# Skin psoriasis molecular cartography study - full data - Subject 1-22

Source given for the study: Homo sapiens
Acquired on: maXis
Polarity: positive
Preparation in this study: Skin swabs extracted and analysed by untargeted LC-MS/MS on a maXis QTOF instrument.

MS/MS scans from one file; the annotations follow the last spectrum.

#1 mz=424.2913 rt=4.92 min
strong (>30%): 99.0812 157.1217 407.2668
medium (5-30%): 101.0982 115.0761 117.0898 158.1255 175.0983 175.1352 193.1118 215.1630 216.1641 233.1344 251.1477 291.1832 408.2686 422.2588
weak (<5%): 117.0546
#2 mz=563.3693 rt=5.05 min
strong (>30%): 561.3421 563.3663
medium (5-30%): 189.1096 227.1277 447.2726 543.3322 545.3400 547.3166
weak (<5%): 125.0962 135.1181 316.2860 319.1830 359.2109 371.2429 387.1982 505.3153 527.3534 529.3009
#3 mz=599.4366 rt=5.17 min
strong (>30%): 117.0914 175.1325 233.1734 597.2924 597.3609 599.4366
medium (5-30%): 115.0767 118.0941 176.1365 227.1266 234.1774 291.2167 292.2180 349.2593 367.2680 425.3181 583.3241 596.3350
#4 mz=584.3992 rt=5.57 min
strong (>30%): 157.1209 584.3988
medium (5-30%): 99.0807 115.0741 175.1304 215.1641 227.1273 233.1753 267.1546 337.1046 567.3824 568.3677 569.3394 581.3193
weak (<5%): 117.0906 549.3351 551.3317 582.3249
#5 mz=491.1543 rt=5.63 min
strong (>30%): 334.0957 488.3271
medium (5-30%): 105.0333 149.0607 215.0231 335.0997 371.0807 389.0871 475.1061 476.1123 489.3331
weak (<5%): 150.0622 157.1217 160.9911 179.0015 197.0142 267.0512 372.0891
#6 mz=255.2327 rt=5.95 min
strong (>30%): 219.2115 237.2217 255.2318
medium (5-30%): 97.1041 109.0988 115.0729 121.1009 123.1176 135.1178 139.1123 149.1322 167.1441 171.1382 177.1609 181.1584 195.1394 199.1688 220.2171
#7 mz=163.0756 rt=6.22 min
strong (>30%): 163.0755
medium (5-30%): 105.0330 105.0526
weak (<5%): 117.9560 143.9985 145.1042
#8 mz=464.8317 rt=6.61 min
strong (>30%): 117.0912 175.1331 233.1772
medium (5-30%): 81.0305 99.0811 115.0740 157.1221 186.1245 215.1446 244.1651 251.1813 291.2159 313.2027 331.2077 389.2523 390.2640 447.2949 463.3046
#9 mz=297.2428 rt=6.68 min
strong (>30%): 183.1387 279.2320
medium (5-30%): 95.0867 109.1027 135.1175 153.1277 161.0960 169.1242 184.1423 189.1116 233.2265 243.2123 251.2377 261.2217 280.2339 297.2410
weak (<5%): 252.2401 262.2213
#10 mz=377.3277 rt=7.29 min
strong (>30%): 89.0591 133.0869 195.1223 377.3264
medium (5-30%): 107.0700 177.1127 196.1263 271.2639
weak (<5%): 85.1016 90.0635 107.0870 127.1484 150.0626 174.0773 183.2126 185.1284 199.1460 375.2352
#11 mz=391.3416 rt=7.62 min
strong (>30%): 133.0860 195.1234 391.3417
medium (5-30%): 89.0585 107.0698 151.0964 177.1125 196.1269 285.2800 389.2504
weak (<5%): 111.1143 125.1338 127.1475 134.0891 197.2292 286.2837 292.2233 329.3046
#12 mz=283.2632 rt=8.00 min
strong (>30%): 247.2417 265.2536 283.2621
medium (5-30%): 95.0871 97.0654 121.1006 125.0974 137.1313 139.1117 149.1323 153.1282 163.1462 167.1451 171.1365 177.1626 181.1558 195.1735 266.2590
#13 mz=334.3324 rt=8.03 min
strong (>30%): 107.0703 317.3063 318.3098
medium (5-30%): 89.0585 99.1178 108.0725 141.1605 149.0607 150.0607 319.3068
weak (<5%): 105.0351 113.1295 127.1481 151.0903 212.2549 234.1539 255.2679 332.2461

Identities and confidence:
1 (424.2913): Likely formula C20H38O8 ([M+NH4]+, ion C20H42NO8+). (p = 0.96).
Peak formulas, by exact mass: m/z 99.0812 C6H11O+; m/z 115.0761 C6H11O2+; m/z 117.0546 C5H9O3+; m/z 117.0898 C6H13O2+; m/z 157.1217 C9H17O2+; m/z 175.1352 C12H17N+•; m/z 215.1630 C12H23O3+; m/z 251.1477 C11H23O6+ (C9H19NO2 lost); m/z 407.2668 C20H39O8+ (NH3 lost)
2 (563.3693): No confident match or formula.
3 (599.4366): PPG (10), CC(O)COC(C)COC(C)COC(C)COC(C)COC(C)COC(C)COC(C)COC(C)COC(C)CO or a close isomer (C30H62O11, [M+H]+). Class: Organooxygen compounds.
Possible structures for C30H62O11 [M+H]+ (probability): PPG (10), CC(O)COC(C)COC(C)COC(C)COC(C)COC(C)COC(C)COC(C)COC(C)COC(C)CO 42%; CC(O)COC(C)COC(C)COC(C)COC(C)COCC(C)OCC(C)OCC(C)OCC(C)OCC(C)O 13%; something else 45%
Peak formulas, by exact mass: m/z 117.0914 C6H13O2+; m/z 175.1325 C9H19O3+; m/z 227.1266 C12H19O4+; m/z 233.1734 C12H25O4+; m/z 291.2167 C15H31O5+; m/z 349.2593 C18H37O6+; m/z 367.2680 C18H39O7+; m/z 599.4366 C30H63O11+ (precursor)
4 (584.3992): No confident match or formula.
5 (491.1543): No confident match or formula.
6 (255.2327): The ion is C16H31O2+.
Peak formulas, by exact mass: m/z 121.1009 C9H13+ (C7H18O2 lost); m/z 123.1176 C9H15+ (C7H16O2 lost); m/z 135.1178 C10H15+ (C6H16O2 lost); m/z 139.1123 C9H15O+ (C7H16O lost); m/z 167.1441 C11H19O+ (C5H12O lost); m/z 171.1382 C10H19O2+ (C6H12 lost); m/z 181.1584 C12H21O+ (C4H10O lost); m/z 199.1688 C12H23O2+ (C4H8 lost); m/z 219.2115 C16H27+ (2 H2O lost); m/z 237.2217 C16H29O+ (H2O lost); m/z 255.2318 C16H31O2+ (precursor)
7 (163.0756): Likely formula C10H10O2 ([M+H]+, ion C10H11O2+). (p = 0.93).
Possible structures for C10H10O2 [M+H]+ (probability): Benzoylacetone, CC(=O)CC(=O)c1ccccc1 30%; Allyl benzoate, C=CCOC(=O)c1ccccc1 13%; [6-(2-methoxyethenyl)cyclohexa-2,4-dien-1-ylidene]methanone, COC=CC1C=CC=CC1=C=O 8%; something else 49%
Peak formulas, by exact mass: m/z 105.0330 C7H5O+ (C3H6O lost); m/z 163.0755 C10H11O2+ (precursor)
8 (464.8317): No confident match or formula.
9 (297.2428): The ion is C18H33O3+.
Peak formulas, by exact mass: m/z 95.0867 C7H11+; m/z 135.1175 C10H15+ (C8H18O3 lost); m/z 153.1277 C10H17O+ (C8H16O2 lost); m/z 161.0960 C11H13O+ (C7H20O2 lost); m/z 183.1387 C11H19O2+ (C7H14O lost); m/z 233.2265 C17H29+ (CH2O2 + H2O lost); m/z 243.2123 C18H27+ (3 H2O lost); m/z 251.2377 C17H31O+ (CH2O2 lost); m/z 261.2217 C18H29O+ (2 H2O lost); m/z 279.2320 C18H31O2+ (H2O lost); m/z 297.2410 C18H33O3+ (precursor)
10 (377.3277): Likely formula C21H44O5 ([M+H]+, ion C21H45O5+). Class: Organooxygen compounds.
Possible structures for C21H44O5 [M+H]+ (probability): 2-[2-[2-(2-tridecoxyethoxy)ethoxy]ethoxy]ethanol, CCCCCCCCCCCCCOCCOCCOCCOCCO 43%; 2-[2-[2-[2-(11-methyldodecoxy)ethoxy]ethoxy]ethoxy]ethanol, CC(C)CCCCCCCCCCOCCOCCOCCOCCO 5%; something else 52%
Peak formulas, by exact mass: m/z 85.1016 C6H13+; m/z 107.0700 C4H11O3+; m/z 195.1223 C8H19O5+ (C13H26 lost); m/z 271.2639 C17H35O2+ (C4H10O3 lost); m/z 377.3264 C21H45O5+ (precursor)
11 (391.3416): Likely formula C22H46O5 ([M+H]+, ion C22H47O5+). Class: Organooxygen compounds.
Possible structures for C22H46O5 [M+H]+ (probability): 2-[2-[2-(2-tetradecoxyethoxy)ethoxy]ethoxy]ethanol, CCCCCCCCCCCCCCOCCOCCOCCOCCO 48%; something else 52%
Peak formulas, by exact mass: m/z 107.0698 C4H11O3+; m/z 151.0964 C6H15O4+; m/z 195.1234 C8H19O5+ (C14H28 lost); m/z 285.2800 C18H37O2+ (C4H10O3 lost); m/z 391.3417 C22H47O5+ (precursor)
12 (283.2632): Likely formula C18H34O2 ([M+H]+, ion C18H35O2+).
Peak formulas, by exact mass: m/z 97.0654 C6H9O+ (C12H26O lost); m/z 121.1006 C9H13+ (C9H22O2 lost); m/z 137.1313 C10H17+ (C8H18O2 lost); m/z 139.1117 C9H15O+ (C9H20O lost); m/z 149.1323 C11H17+ (C7H18O2 lost); m/z 153.1282 C10H17O+ (C8H18O lost); m/z 195.1735 C13H23O+ (C5H12O lost); m/z 247.2417 C18H31+ (2 H2O lost); m/z 265.2536 C18H33O+ (H2O lost); m/z 283.2621 C18H35O2+ (precursor)
13 (334.3324): Likely formula C19H40O3 ([M+NH4]+, ion C19H44NO3+). (p = 0.92).
Possible structures for C19H40O3 [M+NH4]+ (probability): 2-(2-pentadecoxyethoxy)ethanol, CCCCCCCCCCCCCCCOCCOCCO 30%; CC(C)CCCCCCCCCCCCOCCOCCO (in silico) 3%; something else 67%
Peak formulas, by exact mass: m/z 99.1178 C7H15+; m/z 107.0703 C4H11O3+; m/z 317.3063 C19H41O3+ (NH3 lost)
